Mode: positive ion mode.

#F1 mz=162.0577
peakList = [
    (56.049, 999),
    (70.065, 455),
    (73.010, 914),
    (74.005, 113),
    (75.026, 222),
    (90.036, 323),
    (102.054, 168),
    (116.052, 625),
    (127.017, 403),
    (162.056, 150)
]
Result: The ion is C6H12NO2S+. Retention time: 2.6 min.
Peak formulas, by exact mass: 162.056 C6H12NO2S+ (precursor); 116.052 C5H10NS+ (loss of CH2O2); 102.054 C4H8NO2+ (loss of C2H4S); 90.036 C3H8NS+ (loss of C3H4O2); 75.026 C3H7S+ (loss of C3H5NO2); 74.005 C2H4NS+ (loss of C4H8O2); 73.010 C3H5S+ (loss of C3H7NO2); 70.065 C4H8N+ (loss of C2H4O2S); 56.049 C3H6N+

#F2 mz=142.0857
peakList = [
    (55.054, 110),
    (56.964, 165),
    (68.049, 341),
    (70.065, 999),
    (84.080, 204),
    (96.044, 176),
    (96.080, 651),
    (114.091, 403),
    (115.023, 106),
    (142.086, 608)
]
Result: The ion is C7H12NO2+. Possibly formed in the source. Retention time: 2.5 min.
Peak formulas, by exact mass: 142.086 C7H12NO2+ (precursor); 114.091 C6H12NO+ (loss of CO); 96.080 C6H10N+ (loss of CH2O2); 96.044 C5H6NO+ (loss of C2H6O); 84.080 C5H10N+ (loss of C2H2O2); 70.065 C4H8N+ (loss of C3H4O2); 68.049 C4H6N+ (loss of C3H6O2); 55.054 C4H7+ (loss of C3H5NO2)

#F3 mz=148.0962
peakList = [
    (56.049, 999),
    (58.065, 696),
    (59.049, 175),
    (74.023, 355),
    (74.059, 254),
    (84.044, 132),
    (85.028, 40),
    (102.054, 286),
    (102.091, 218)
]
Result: The ion is C6H14NO3+. Likely class: Carboxylic acids and derivatives. Retention time: 2.5 min.
Peak formulas, by exact mass: 102.091 C5H12NO+ (loss of CH2O2); 102.054 C4H8NO2+ (loss of C2H6O); 85.028 C4H5O2+ (loss of C2H9NO); 84.044 C4H6NO+ (loss of C2H8O2); 74.059 C3H8NO+ (loss of C3H6O2); 74.023 C2H4NO2+ (loss of C4H10O); 59.049 C3H7O+ (loss of C3H7NO2); 58.065 C3H8N+ (loss of C3H6O3); 56.049 C3H6N+ (loss of C3H8O3)

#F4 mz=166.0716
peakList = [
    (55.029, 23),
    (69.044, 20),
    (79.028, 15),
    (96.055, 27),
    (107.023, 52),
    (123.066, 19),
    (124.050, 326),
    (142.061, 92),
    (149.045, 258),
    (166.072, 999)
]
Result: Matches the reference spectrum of 7-MeG. Formula C6H7N5O, ion [M+H]+, structure Cn1cnc2[nH]c(=N)nc(O)c21. Retention time: 2.6 min.
Peak formulas, by exact mass: 166.072 C6H8N5O+ (precursor); 149.045 C6H5N4O+ (loss of NH3); 124.050 C5H6N3O+ (loss of CH2N2); 123.066 C5H7N4+ (loss of HNCO); 107.023 C5H3N2O+ (loss of CH5N3); 96.055 C4H6N3+ (loss of C2H2N2O); 79.028 C4H3N2+ (loss of C2H5N3O); 69.044 C3H5N2+ (loss of C3H3N3O); 55.029 C2H3N2+

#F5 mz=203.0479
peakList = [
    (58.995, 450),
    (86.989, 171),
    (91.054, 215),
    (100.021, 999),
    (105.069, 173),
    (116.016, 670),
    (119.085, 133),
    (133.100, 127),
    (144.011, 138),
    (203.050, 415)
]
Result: Ion formula probably C7H11N2O3S+. Retention time: 2.8 min.
Peak formulas, by exact mass: 144.011 C5H6NO2S+ (loss of C2H5NO); 116.016 C4H6NOS+ (loss of C3H5NO2); 100.021 C4H6NS+; 91.054 C7H7+; 86.989 C3H3OS+; 58.995 C2H3S+

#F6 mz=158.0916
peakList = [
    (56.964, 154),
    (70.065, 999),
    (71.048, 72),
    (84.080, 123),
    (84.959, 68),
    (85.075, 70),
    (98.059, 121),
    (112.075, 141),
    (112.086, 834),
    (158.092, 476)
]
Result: C6H12N3O2+; most likely C6H11N3O2 as [M+H]+. No structure assigned. Retention time: 2.6 min.
Possible structures for C6H11N3O2 [M+H]+ (probability): 2-amino-5-(cyanoamino)pentanoic acid, N#CNCCCC(N)C(=O)O 21%; NC1=NCCCC(C(=O)O)N1 4%; none of these 75%
Peak formulas, by exact mass: 158.092 C6H12N3O2+ (precursor); 112.086 C5H10N3+ (loss of CH2O2); 98.059 C5H8NO+ (loss of CH4N2O); 85.075 C4H9N2+ (loss of C2H3NO2); 84.080 C5H10N+ (loss of CH2N2O2); 71.048 C4H7O+ (loss of C2H5N3O); 70.065 C4H8N+ (loss of C2H4N2O2)

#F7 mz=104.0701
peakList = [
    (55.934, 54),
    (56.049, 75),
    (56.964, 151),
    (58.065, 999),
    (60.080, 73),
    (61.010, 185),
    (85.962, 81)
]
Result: C4H10NO2+; most likely C4H9NO2 as [M+H]+. No structure assigned. Likely class: Carboxylic acids and derivatives. Retention time: 2.7 min.
Possible structures for C4H9NO2 [M+H]+ (probability): 2-aminobutyric acid, CCC(N)C(=O)O 10%; N-Ethylglycine, CCNCC(=O)O 3%; Dimethylglycine, CN(C)CC(=O)O 3%; none of these 84%
Peak formulas, by exact mass: 60.080 C3H10N+ (loss of CO2); 58.065 C3H8N+ (loss of CH2O2); 56.049 C3H6N+ (loss of CH4O2)

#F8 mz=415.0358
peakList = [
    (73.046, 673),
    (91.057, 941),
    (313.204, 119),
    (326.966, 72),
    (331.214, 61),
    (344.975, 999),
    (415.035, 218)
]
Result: Unknown. Retention time: 2.7 min.

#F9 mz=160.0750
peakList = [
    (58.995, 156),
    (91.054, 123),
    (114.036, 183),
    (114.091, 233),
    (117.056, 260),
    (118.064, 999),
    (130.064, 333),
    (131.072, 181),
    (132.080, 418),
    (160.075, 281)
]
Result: C10H10NO+; most likely C10H9NO as [M+H]+. No structure assigned. Likely class: Indoles and derivatives. Retention time: 2.5 min.
Possible structures for C10H9NO [M+H]+ (probability): Indole-3-acetaldehyde, O=CCc1c[nH]c2ccccc12 37%; none of these 63%
Peak formulas, by exact mass: 160.075 C10H10NO+ (precursor); 132.080 C9H10N+ (loss of CO); 131.072 C9H9N+•; 130.064 C9H8N+ (loss of CH2O); 118.064 C8H8N+ (loss of C2H2O); 117.056 C8H7N+•; 91.054 C7H7+ (loss of C3H3NO)

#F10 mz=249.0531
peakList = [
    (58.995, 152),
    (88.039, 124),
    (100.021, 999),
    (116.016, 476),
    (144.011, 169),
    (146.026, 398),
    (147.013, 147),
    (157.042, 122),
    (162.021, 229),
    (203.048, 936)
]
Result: C8H13N2O5S+; most likely C8H12N2O5S as [M+H]+. No structure assigned. Likely class: Carboxylic acids and derivatives. Retention time: 2.7 min.
Possible structures for C8H12N2O5S [M+H]+ (probability): CC1(C(=O)O)NC(C(=O)NCC(=O)O)CS1 (in silico) 17%; O=C(O)CNC(=O)C1CSCC(C(=O)O)N1 (in silico) 3%; none of these 80%
Peak formulas, by exact mass: 203.048 C7H11N2O3S+ (loss of CH2O2); 162.021 C5H8NO3S+ (loss of C3H5NO2); 157.042 C6H9N2OS+ (loss of C2H4O4); 146.026 C5H8NO2S+; 144.011 C5H6NO2S+; 116.016 C4H6NOS+; 100.021 C4H6NS+; 88.039 C3H6NO2+; 58.995 C2H3S+

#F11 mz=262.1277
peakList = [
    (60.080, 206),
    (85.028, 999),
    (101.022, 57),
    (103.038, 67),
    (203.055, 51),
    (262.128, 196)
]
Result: C11H19NO6, seen as [M+H]+: CAR 4:1;O2. The places of the oxygens and of any double bond are not determined. Retention time: 2.6 min.
Peak formulas, by exact mass: 262.128 C11H20NO6+ (precursor); 203.055 C8H11O6+ (loss of C3H9N); 103.038 C4H7O3+; 101.022 C4H5O3+; 85.028 C4H5O2+; 60.080 C3H10N+

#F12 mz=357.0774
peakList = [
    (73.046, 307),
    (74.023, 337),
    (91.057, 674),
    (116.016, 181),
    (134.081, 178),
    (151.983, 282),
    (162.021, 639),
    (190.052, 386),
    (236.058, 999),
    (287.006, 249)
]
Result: C11H21N2O7S2+; most likely C11H20N2O7S2 as [M+H]+. No structure assigned. Likely class: Carboxylic acids and derivatives. Retention time: 2.7 min.
Peak formulas, by exact mass: 236.058 C8H14NO5S+; 190.052 C7H12NO3S+; 162.021 C5H8NO3S+; 151.983 C3H6NO2S2+; 134.081 C5H12NO3+; 116.016 C4H6NOS+; 91.057 C4H11S+; 74.023 C2H4NO2+

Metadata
Organism or sample type: Homo sapiens
Acquired on: Orbitrap Fusion Lumos
Extract: cold ethanol protein precipitation
Method: C18 HSS T3, positive mode
Material: plasma (NIST SRM 1950)
Study: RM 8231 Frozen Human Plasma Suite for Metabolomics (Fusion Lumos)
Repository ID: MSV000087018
